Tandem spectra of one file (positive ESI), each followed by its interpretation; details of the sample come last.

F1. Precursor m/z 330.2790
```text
124.0759 = 67 C7H10NO+
205.1461 = 423 C13H19NO+•
274.2161 = 999 C18H28NO+ (C4H8 lost)
330.2786 = 832 C22H36NO+ (precursor)
```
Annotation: Composition C22H36NO+; not identified further. Retention time: 5.1 min.

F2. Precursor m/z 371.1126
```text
107.8707 = 43
121.0652 = 406 C8H9O+
153.8621 = 43
195.0805 = 52 C14H11O+
198.0680 = 51
213.0908 = 179 C14H13O2+
226.0621 = 55
241.0859 = 71 C15H13O3+
269.0809 = 86 C16H13O4+
273.1114 = 48
286.0838 = 60
292.9054 = 56
329.1014 = 999 C18H17O6+ (C2H2O lost)
350.8762 = 80
352.8717 = 209
368.8865 = 62
371.1110 = 177 C20H19O7+ (precursor)
```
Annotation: Best ion formula, uncertain: C20H19O7+. Retention time: 5.1 min.

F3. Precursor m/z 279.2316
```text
55.0550 = 57 C4H7+
57.0707 = 81 C4H9+
67.0548 = 999 C5H7+
69.0703 = 52 C5H9+
79.0551 = 62 C6H7+
80.9485 = 57
81.0703 = 970 C6H9+
84.9602 = 52
91.0548 = 68 C7H7+
93.0704 = 64 C7H9+
95.0859 = 974 C7H11+
107.0860 = 86 C8H11+
109.1017 = 219 C8H13+
123.1172 = 189 C9H15+
128.1134 = 40
137.1325 = 193 C10H17+
149.0231 = 490
149.1330 = 72 C11H17+
173.1338 = 62
209.1531 = 49 C13H21O2+ (C5H10 lost)
230.9302 = 68
243.9750 = 41
244.9281 = 64
248.1894 = 48
279.2307 = 412 C18H31O2+ (precursor)
```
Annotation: Composition C18H31O2+; not identified further. Retention time: 6.5 min.

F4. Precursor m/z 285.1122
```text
103.0546 = 207 C8H7+
131.0492 = 443 C9H7O+
181.0495 = 753 C9H9O4+
285.1116 = 999 C17H17O4+ (precursor)
```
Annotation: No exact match. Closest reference: Pinocembrin, O=C1CC(c2ccccc2)Oc2cc(O)cc(O)c21 ([M+H]+ 257.0808), shifted by +28.0313 (+C2H4). That gives C17H16O4 ([M+H]+). Retention time: 6.6 min.

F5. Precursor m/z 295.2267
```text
55.0550 = 34
67.0549 = 125 C5H7+
69.0705 = 30
71.0861 = 155 C5H11+
79.0548 = 122 C6H7+
81.0704 = 169 C6H9+
91.0546 = 286 C7H7+
93.0703 = 180 C7H9+
95.0859 = 107 C7H11+
99.0809 = 58 C6H11O+
105.0340 = 66 C7H5O+
105.0701 = 999 C8H9+
107.0858 = 86 C8H11+
117.0701 = 57 C9H9+
119.0858 = 57 C9H11+
121.1015 = 74 C9H13+
129.0701 = 81 C10H9+
131.0855 = 341 C10H11+
133.1011 = 33
135.1172 = 105 C10H15+
143.0853 = 168 C11H11+
171.1168 = 179
179.1429 = 337 C12H19O+
277.2152 = 165
```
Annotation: Composition C18H31O3+; not identified further. Retention time: 6.6 min.

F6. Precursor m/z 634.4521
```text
56.0097 = 35
57.0706 = 190 C4H9+ (piece *CCCC)
71.0861 = 503 C5H11+ (piece *CCCCC)
73.0655 = 45
85.1016 = 246 C6H13+ (piece *CCCCCC)
87.0444 = 213 C4H7O2+
89.0601 = 999 C4H9O2+ (piece *CCOCCO)
91.0542 = 124 C7H7+ benzyl/tropylium
93.0700 = 67 C7H9+
105.0702 = 56
117.0703 = 36
121.0649 = 271 C8H9O+
131.0703 = 67 C6H11O3+
133.0858 = 630 C6H13O3+ (piece *CCOCCOCCO)
135.0808 = 38 C9H11O+
147.0800 = 86 C10H11O+
149.0954 = 75 C10H13O+
165.0910 = 74 C10H13O2+
177.1122 = 327 C8H17O4+ (piece *CCOCCOCCOCCO)
221.1399 = 34 C10H21O5+ (piece *CCOCCOCCOCCOCCO)
247.2055 = 192 C17H27O+ (piece *CCOc1ccc(CCCCCCCCC)cc1)
274.8218 = 38
291.2317 = 349 C19H31O2+ (piece *CCOCCOc1ccc(CCCCCCCCC)cc1)
292.8759 = 34
325.9507 = 36
491.2811 = 57
617.4241 = 153
634.4528 = 82 C33H64NO10+ (precursor)
```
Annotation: [M+NH4]+, C33H60O10, CCCCCCCCCc1ccc(OCCOCCOCCOCCOCCOCCOCCOCCOCCO)cc1, Nonoxynol-9 [level 2]. Retention time: 7.0 min.

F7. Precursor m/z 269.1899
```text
67.0550 = 36 C5H7+
79.0548 = 47 C6H7+
81.0704 = 164 C6H9+
83.0860 = 43 C6H11+
91.0549 = 34 C7H7+
93.0705 = 33 C7H9+
95.0860 = 66 C7H11+
105.0700 = 31 C8H9+
115.9929 = 27
126.8630 = 23
131.0857 = 195 C10H11+
141.0692 = 26 C11H9+
147.0804 = 68 C10H11O+
167.0856 = 116 C13H11+
171.1175 = 29 C13H15+ (C6H10O lost)
173.1330 = 36 C13H17+ (C6H8O lost)
181.1012 = 67 C14H13+ (C5H12O lost)
183.1169 = 65 C14H15+ (C5H10O lost)
184.9790 = 29
209.1322 = 324 C16H17+ (C3H8O lost)
213.0372 = 47
227.1460 = 32
241.0678 = 126
251.1787 = 105
269.1894 = 999 C19H25O+ (precursor)
```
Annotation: Composition C19H25O+; not identified further. Retention time: 7.5 min.

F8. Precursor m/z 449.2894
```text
117.0332 = 177 C8H5O+
145.0284 = 388 C9H5O2+
149.0595 = 44 C9H9O2+
177.0546 = 999 C10H9O3+
186.0545 = 36
```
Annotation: Ion C26H41O6+, likely [M+H]+ of C26H40O6; structure open. Retention time: 7.6 min.
Chance of each structure for C26H40O6 [M+H]+: 48% 16-feruloyloxypalmitic acid, COc1cc(C=CC(=O)OCCCCCCCCCCCCCCCC(=O)O)ccc1O; 3% COC(=O)CCCCCCCCCCCCCCOC(=O)C=Cc1ccc(O)c(OC)c1 (in silico); 49% other

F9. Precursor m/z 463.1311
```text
72.0832 = 73
73.0473 = 114
91.0577 = 223 C4H11S+
114.0735 = 84
149.0455 = 65
167.0551 = 62
223.0640 = 443
225.0424 = 999
227.0218 = 269
266.9990 = 120
283.0305 = 220 C15H9NO3S+•
285.0096 = 55
297.0816 = 72 C20H10FN2+
299.0609 = 667 C16H13NO3S+•
355.0697 = 79 C19H10F3N2O2+
363.7339 = 62
449.1652 = 59
```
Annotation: Composition C23H22F3N2O3S+; not identified further. Retention time: 7.7 min.

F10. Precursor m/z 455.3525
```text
55.0550 = 28 C4H7+
67.0548 = 28 C5H7+
69.0706 = 130 C5H9+
71.0862 = 28 C5H11+
81.0703 = 111 C6H9+
83.0862 = 40 C6H11+
91.0547 = 30 C7H7+
93.0704 = 49 C7H9+
95.0859 = 118 C7H11+
105.0700 = 94 C8H9+
107.0859 = 156 C8H11+
109.1014 = 125 C8H13+
119.0855 = 57 C9H11+
121.0653 = 57 C8H9O+
121.1016 = 48 C9H13+
123.1168 = 31 C9H15+
133.1008 = 33 C10H13+
135.0801 = 26 C9H11O+
135.1171 = 34 C10H15+
145.1005 = 44 C11H13+
175.0758 = 42 C11H11O2+
275.2027 = 26
289.1806 = 104 C18H25O3+
315.1978 = 35
315.2322 = 124 C21H31O2+
409.3442 = 32
437.3373 = 43
455.3521 = 999 C30H47O3+ (precursor)
```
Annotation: Composition C30H47O3+; not identified further. Retention time: 7.7 min.

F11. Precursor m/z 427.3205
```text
55.0550 = 165 C4H7+
57.0706 = 184 C4H9+
67.0550 = 133 C5H7+
69.0705 = 999 C5H9+
79.0547 = 61 C6H7+
81.0704 = 312 C6H9+
83.0860 = 291 C6H11+
91.0548 = 107 C7H7+
93.0704 = 181 C7H9+
95.0859 = 183 C7H11+
105.0699 = 175 C8H9+
107.0859 = 155 C8H11+
109.1010 = 104 C8H13+
119.0858 = 145 C9H11+
121.1015 = 124 C9H13+
125.1326 = 58
131.0859 = 55 C10H11+
133.1014 = 120 C10H13+
143.0853 = 91 C11H11+
145.1014 = 162 C11H13+
157.1013 = 59 C12H13+
159.1166 = 232 C12H15+
161.1329 = 57 C12H17+
239.1783 = 56
285.1844 = 106
313.2521 = 253
409.3086 = 241
427.3194 = 606 C28H43O3+ (precursor)
```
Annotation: Level 3: related to the [M+H]+ ion of Ergosterol peroxide, CC(C)C(C)C=CC(C)C1CCC2C1(C)CCC1C23C=CC2(CC(O)CCC12C)OO3, with -H2 (-2.0157 Da). Likely C28H42O3, observed as [M+H]+. The scaffold is a hypothesis. Retention time: 7.9 min.

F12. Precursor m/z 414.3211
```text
54.9482 = 36
55.0187 = 225 C3H3O+
57.0706 = 67 C4H9+
71.0861 = 108 C5H11+
84.0448 = 351 C4H6NO+
100.0396 = 241 C4H6NO2+
102.0553 = 821 C4H8NO2+
154.0498 = 43 C7H8NO3+
162.0763 = 45 C6H12NO4+
172.0604 = 999 C7H10NO4+
190.0709 = 400 C7H12NO5+
197.1648 = 33
214.1792 = 100
274.2007 = 59 C14H28NO4+
284.1850 = 374 C15H26NO4+
302.1944 = 50
386.3272 = 36
414.3266 = 143 C23H44NO5+ (precursor)
```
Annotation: Ion C23H44NO5+, likely [M+H]+ of C23H43NO5; structure open. Retention time: 8.1 min.

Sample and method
Instrument: Q Exactive Plus
Study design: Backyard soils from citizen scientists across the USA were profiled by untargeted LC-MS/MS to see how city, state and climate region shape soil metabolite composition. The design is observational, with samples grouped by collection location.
Setting: city: Etters
Extract: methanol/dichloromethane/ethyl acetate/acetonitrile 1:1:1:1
State: PA
Method: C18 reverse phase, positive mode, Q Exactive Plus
Material: backyard soil
Title: Universtiy of Oklahoma USA soils 2019
Repository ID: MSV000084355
